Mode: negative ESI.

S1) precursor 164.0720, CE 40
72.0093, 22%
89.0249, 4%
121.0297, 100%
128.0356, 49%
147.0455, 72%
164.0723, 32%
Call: Best structure, with high confidence: Phenylalanine, NC(Cc1ccccc1)C(=O)O (C9H11NO2, [M-H]-). Class: Carboxylic acids and derivatives. Retention 495 s.
Ranked candidates for C9H11NO2 [M-H]-: Phenylalanine, NC(Cc1ccccc1)C(=O)O: 0.91; none of these: 0.09
Peak formulas, by exact mass: 72.0093 C2H2NO2- (C7H8 lost); 121.0297 C7H5O2- (C2H5N lost); 147.0455 C9H7O2- (NH3 lost); 164.0723 precursor

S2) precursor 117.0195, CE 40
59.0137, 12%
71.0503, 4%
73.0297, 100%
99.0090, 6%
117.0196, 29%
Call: The ion is C4H5O4-. Retention 496 s.
Peak formulas, by exact mass: 59.0137 C2H3O2- (C2H2O2 lost); 73.0297 C3H5O2- (CO2 lost); 99.0090 C4H3O3- (H2O lost); 117.0196 precursor

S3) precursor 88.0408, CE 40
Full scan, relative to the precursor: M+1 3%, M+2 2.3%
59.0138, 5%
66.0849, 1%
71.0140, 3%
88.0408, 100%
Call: C3H6NO2-; most likely C3H7NO2 as [M-H]-. No structure assigned. Retention 496 s.
Ranked candidates for C3H7NO2 [M-H]-: beta-Alanine, NCCC(=O)O: 0.08; Alanine, CC(N)C(=O)O: 0.08; Lactamide, CC(O)C(N)=O: 0.03; none of these: 0.81
Peak formulas, by exact mass: 59.0138 C2H3O2- (CH3N lost); 71.0140 C3H3O2- (NH3 lost); 88.0408 precursor

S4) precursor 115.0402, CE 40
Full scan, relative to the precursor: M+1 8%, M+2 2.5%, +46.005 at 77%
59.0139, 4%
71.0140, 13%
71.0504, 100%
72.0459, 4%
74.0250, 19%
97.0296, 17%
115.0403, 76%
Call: The ion is C5H7O3-. Retention 498 s.
Peak formulas, by exact mass: 71.0140 C3H3O2- (C2H4O lost); 71.0504 C4H7O- (CO2 lost); 97.0296 C5H5O2- (H2O lost); 115.0403 precursor

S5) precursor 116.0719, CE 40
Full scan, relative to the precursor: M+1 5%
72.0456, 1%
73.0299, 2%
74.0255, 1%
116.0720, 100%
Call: The ion is C5H10NO2-. Class: Carboxylic acids and derivatives. Retention 503 s.
Peak formulas, by exact mass: 72.0456 C3H6NO- (C2H4O lost); 73.0299 C3H5O2- (C2H5N lost); 74.0255 C2H4NO2- (C3H6 lost); 116.0720 precursor

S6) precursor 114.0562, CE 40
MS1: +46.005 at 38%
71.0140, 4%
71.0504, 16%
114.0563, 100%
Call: C5H8NO2-; most likely C5H9NO2 as [M-H]-. No structure assigned. Retention 503 s.
Peak formulas, by exact mass: 71.0140 C3H3O2- (C2H5N lost); 71.0504 C4H7O- (HNCO lost); 114.0563 precursor

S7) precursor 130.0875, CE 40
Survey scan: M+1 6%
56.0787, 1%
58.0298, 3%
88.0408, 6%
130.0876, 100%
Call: The ion is C6H12NO2-. Retention 505 s.
Peak formulas, by exact mass: 58.0298 C2H4NO- (C4H8O lost); 88.0408 C3H6NO2- (C3H6 lost); 130.0876 precursor

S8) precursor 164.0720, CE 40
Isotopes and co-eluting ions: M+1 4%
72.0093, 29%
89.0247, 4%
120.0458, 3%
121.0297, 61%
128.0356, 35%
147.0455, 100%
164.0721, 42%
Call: Best structure, with high confidence: Phenylalanine, NC(Cc1ccccc1)C(=O)O (C9H11NO2, [M-H]-). Retention 506 s.
Ranked candidates for C9H11NO2 [M-H]-: Phenylalanine, NC(Cc1ccccc1)C(=O)O: 0.95; none of these: 0.05
Peak formulas, by exact mass: 72.0093 C2H2NO2- (C7H8 lost); 121.0297 C7H5O2- (C2H5N lost); 147.0455 C9H7O2- (NH3 lost); 164.0721 precursor

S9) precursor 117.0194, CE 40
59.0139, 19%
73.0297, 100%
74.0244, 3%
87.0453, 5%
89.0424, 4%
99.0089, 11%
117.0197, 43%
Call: The ion is C4H5O4-. Retention 508 s.
Peak formulas, by exact mass: 59.0139 C2H3O2- (C2H2O2 lost); 73.0297 C3H5O2- (CO2 lost); 99.0089 C4H3O3- (H2O lost); 117.0197 precursor

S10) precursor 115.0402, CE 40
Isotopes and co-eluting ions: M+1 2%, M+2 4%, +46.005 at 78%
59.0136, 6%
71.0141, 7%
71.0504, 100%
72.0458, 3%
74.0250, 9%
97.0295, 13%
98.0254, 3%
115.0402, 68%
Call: The ion is C5H7O3-. Class: Fatty Acyls. Retention 510 s.
Peak formulas, by exact mass: 59.0136 C2H3O2- (C3H4O lost); 71.0141 C3H3O2- (C2H4O lost); 71.0504 C4H7O- (CO2 lost); 97.0295 C5H5O2- (H2O lost); 115.0402 precursor

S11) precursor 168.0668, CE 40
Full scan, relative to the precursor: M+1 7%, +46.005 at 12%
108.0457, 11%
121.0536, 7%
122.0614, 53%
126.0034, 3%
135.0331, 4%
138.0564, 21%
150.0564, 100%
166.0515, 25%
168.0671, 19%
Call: [M-H]-, C8H11NO3, Cc1ncc(CO)c(CO)c1O, pyridoxine [level 2]. Retention 513 s.
Peak formulas, by exact mass: 108.0457 C6H6NO- (C2H4O2 lost); 122.0614 C7H8NO- (CH2O2 lost); 138.0564 C7H8NO2- (CH2O lost); 150.0564 C8H8NO2- (H2O lost); 168.0671 precursor

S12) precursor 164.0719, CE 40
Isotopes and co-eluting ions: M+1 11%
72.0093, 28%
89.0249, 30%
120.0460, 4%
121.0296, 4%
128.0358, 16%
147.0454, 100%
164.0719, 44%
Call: Best structure, with high confidence: Phenylalanine, NC(Cc1ccccc1)C(=O)O (C9H11NO2, [M-H]-). Retention 518 s.
Ranked candidates for C9H11NO2 [M-H]-: Phenylalanine, NC(Cc1ccccc1)C(=O)O: 0.97; none of these: 0.03
Peak formulas, by exact mass: 72.0093 C2H2NO2- (C7H8 lost); 121.0296 C7H5O2- (C2H5N lost); 147.0454 C9H7O2- (NH3 lost); 164.0719 precursor

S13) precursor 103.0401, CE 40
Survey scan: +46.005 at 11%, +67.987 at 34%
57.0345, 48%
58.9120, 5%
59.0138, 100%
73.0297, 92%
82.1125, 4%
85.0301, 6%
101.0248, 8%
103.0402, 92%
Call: The ion is C4H7O3-. Retention 518 s.
Peak formulas, by exact mass: 57.0345 C3H5O- (CH2O2 lost); 59.0138 C2H3O2- (C2H4O lost); 73.0297 C3H5O2- (CH2O lost); 85.0301 C4H5O2- (H2O lost); 103.0402 precursor

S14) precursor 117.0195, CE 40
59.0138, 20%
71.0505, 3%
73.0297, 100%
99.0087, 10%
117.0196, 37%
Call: The ion is C4H5O4-. Retention 520 s.
Peak formulas, by exact mass: 59.0138 C2H3O2- (C2H2O2 lost); 73.0297 C3H5O2- (CO2 lost); 99.0087 C4H3O3- (H2O lost); 117.0196 precursor

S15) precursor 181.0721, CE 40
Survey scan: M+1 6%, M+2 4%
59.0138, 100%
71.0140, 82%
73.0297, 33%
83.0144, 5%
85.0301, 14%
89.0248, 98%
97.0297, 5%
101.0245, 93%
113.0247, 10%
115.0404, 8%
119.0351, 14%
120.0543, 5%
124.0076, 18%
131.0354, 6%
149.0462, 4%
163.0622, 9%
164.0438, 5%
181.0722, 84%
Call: Tentative: Mannitol (C6H14O6, [M-H]-), OCC(O)C(O)C(O)C(O)CO, or a close isomer. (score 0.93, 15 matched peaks). Retention 521 s.
Peak formulas, by exact mass: 59.0138 C2H3O2-; 71.0140 C3H3O2-; 73.0297 C3H5O2-; 83.0144 C4H3O2- (C2H10O4 lost); 85.0301 C4H5O2- (C2H8O4 lost); 89.0248 C3H5O3- (C3H8O3 lost); 97.0297 C5H5O2- (CH8O4 lost); 101.0245 C4H5O3- (C2H8O3 lost); 113.0247 C5H5O3- (CH8O3 lost); 115.0404 C5H7O3- (CH6O3 lost); 119.0351 C4H7O4- (C2H6O2 lost); 131.0354 C5H7O4- (CH6O2 lost); 149.0462 C5H9O5- (CH4O lost); 163.0622 C6H11O5- (H2O lost); 181.0722 precursor

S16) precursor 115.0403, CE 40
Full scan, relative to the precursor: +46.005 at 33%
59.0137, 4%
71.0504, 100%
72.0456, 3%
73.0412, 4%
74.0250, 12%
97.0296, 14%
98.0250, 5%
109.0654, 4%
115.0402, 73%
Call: The ion is C5H7O3-. Retention 521 s.
Peak formulas, by exact mass: 59.0137 C2H3O2- (C3H4O lost); 71.0504 C4H7O- (CO2 lost); 97.0296 C5H5O2- (H2O lost); 115.0402 precursor

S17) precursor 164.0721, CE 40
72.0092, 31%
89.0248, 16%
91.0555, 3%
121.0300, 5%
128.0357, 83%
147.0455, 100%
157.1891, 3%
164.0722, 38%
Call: Best structure, with high confidence: Phenylalanine, NC(Cc1ccccc1)C(=O)O (C9H11NO2, [M-H]-). Class: Carboxylic acids and derivatives. Retention 529 s.
Ranked candidates for C9H11NO2 [M-H]-: Phenylalanine, NC(Cc1ccccc1)C(=O)O: 0.97; none of these: 0.03
Peak formulas, by exact mass: 72.0092 C2H2NO2- (C7H8 lost); 121.0300 C7H5O2- (C2H5N lost); 147.0455 C9H7O2- (NH3 lost); 164.0722 precursor

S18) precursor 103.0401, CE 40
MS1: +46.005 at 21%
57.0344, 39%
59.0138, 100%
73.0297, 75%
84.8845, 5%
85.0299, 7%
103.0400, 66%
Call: The ion is C4H7O3-. Retention 529 s.
Peak formulas, by exact mass: 57.0344 C3H5O- (CH2O2 lost); 59.0138 C2H3O2- (C2H4O lost); 73.0297 C3H5O2- (CH2O lost); 85.0299 C4H5O2- (H2O lost); 103.0400 precursor

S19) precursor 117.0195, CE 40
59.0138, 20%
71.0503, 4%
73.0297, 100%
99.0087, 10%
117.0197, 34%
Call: The ion is C4H5O4-. Retention 531 s.
Peak formulas, by exact mass: 59.0138 C2H3O2- (C2H2O2 lost); 73.0297 C3H5O2- (CO2 lost); 99.0087 C4H3O3- (H2O lost); 117.0197 precursor

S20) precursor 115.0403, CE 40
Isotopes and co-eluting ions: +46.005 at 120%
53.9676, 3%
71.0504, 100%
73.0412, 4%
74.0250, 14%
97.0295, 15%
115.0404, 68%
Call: The ion is C5H7O3-. Retention 533 s.
Peak formulas, by exact mass: 71.0504 C4H7O- (CO2 lost); 97.0295 C5H5O2- (H2O lost); 115.0404 precursor

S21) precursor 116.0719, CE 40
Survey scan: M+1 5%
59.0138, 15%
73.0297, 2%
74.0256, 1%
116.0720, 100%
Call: The ion is C5H10NO2-. Class: Carboxylic acids and derivatives. Retention 538 s.
Peak formulas, by exact mass: 59.0138 C2H3O2- (C3H7N lost); 73.0297 C3H5O2- (C2H5N lost); 74.0256 C2H4NO2- (C3H6 lost); 116.0720 precursor

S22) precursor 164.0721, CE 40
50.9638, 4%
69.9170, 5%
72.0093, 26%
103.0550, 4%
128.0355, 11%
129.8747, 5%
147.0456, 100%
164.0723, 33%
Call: Phenylalanine, NC(Cc1ccccc1)C(=O)O or a close isomer (C9H11NO2, [M-H]-). Class: Carboxylic acids and derivatives. Retention 541 s.
Ranked candidates for C9H11NO2 [M-H]-: Phenylalanine, NC(Cc1ccccc1)C(=O)O: 0.48; none of these: 0.52
Peak formulas, by exact mass: 72.0093 C2H2NO2- (C7H8 lost); 103.0550 C8H7- (CH3NO2 lost); 147.0456 C9H7O2- (NH3 lost); 164.0723 precursor

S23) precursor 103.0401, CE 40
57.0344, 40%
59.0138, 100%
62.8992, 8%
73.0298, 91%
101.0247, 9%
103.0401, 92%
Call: The ion is C4H7O3-. Class: Organooxygen compounds. Retention 541 s.
Peak formulas, by exact mass: 57.0344 C3H5O- (CH2O2 lost); 59.0138 C2H3O2- (C2H4O lost); 73.0298 C3H5O2- (CH2O lost); 103.0401 precursor

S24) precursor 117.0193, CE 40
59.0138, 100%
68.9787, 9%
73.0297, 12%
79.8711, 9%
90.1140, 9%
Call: The ion is C4H5O4-. Retention 542 s.
Peak formulas, by exact mass: 59.0138 C2H3O2- (C2H2O2 lost); 73.0297 C3H5O2- (CO2 lost)

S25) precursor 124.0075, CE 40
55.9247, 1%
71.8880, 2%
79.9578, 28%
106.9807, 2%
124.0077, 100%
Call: Best structure, with high confidence: Taurine, NCCS(=O)(=O)O (C2H7NO3S, [M-H]-). Retention 544 s.
Ranked candidates for C2H7NO3S [M-H]-: Taurine, NCCS(=O)(=O)O: 0.91; NCC=S(=O)(O)O: 0.03; none of these: 0.06
Peak formulas, by exact mass: 106.9807 C2H3O3S- (NH3 lost); 124.0077 precursor

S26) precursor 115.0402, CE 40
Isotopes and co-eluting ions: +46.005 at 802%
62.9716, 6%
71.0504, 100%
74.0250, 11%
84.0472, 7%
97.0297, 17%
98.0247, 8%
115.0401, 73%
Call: The ion is C5H7O3-. Retention 544 s.
Peak formulas, by exact mass: 71.0504 C4H7O- (CO2 lost); 97.0297 C5H5O2- (H2O lost); 115.0401 precursor

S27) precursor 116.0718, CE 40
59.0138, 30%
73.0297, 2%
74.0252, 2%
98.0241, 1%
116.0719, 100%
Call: The ion is C5H10NO2-. Retention 549 s.
Peak formulas, by exact mass: 59.0138 C2H3O2- (C3H7N lost); 73.0297 C3H5O2- (C2H5N lost); 74.0252 C2H4NO2- (C3H6 lost); 116.0719 precursor

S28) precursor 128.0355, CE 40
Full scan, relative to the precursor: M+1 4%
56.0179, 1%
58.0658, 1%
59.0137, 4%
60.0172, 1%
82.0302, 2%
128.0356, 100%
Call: The ion is C5H6NO3-. Retention 549 s.
Peak formulas, by exact mass: 59.0137 C2H3O2- (C3H3NO lost); 82.0302 C4H4NO- (CH2O2 lost); 128.0356 precursor

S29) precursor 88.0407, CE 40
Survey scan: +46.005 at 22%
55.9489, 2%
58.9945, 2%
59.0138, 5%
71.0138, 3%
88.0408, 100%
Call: C3H6NO2-; most likely C3H7NO2 as [M-H]-. No structure assigned. Retention 554 s.
Ranked candidates for C3H7NO2 [M-H]-: beta-Alanine, NCCC(=O)O: 0.48; Alanine, CC(N)C(=O)O: 0.05; none of these: 0.47
Peak formulas, by exact mass: 59.0138 C2H3O2- (CH3N lost); 71.0138 C3H3O2- (NH3 lost); 88.0408 precursor

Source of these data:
Species: Mus musculus
Mass spectrometer: Thermo Q Exactive Plus Orbitrap
Preparation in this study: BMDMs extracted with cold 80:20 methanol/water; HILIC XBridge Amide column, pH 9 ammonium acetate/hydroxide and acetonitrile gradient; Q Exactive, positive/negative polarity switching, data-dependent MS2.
Genotype: wild type
Material: bone marrow-derived macrophages
Treatment: IL-4
Time: 16 hours
Dose: 20 ng/mL
Dataset: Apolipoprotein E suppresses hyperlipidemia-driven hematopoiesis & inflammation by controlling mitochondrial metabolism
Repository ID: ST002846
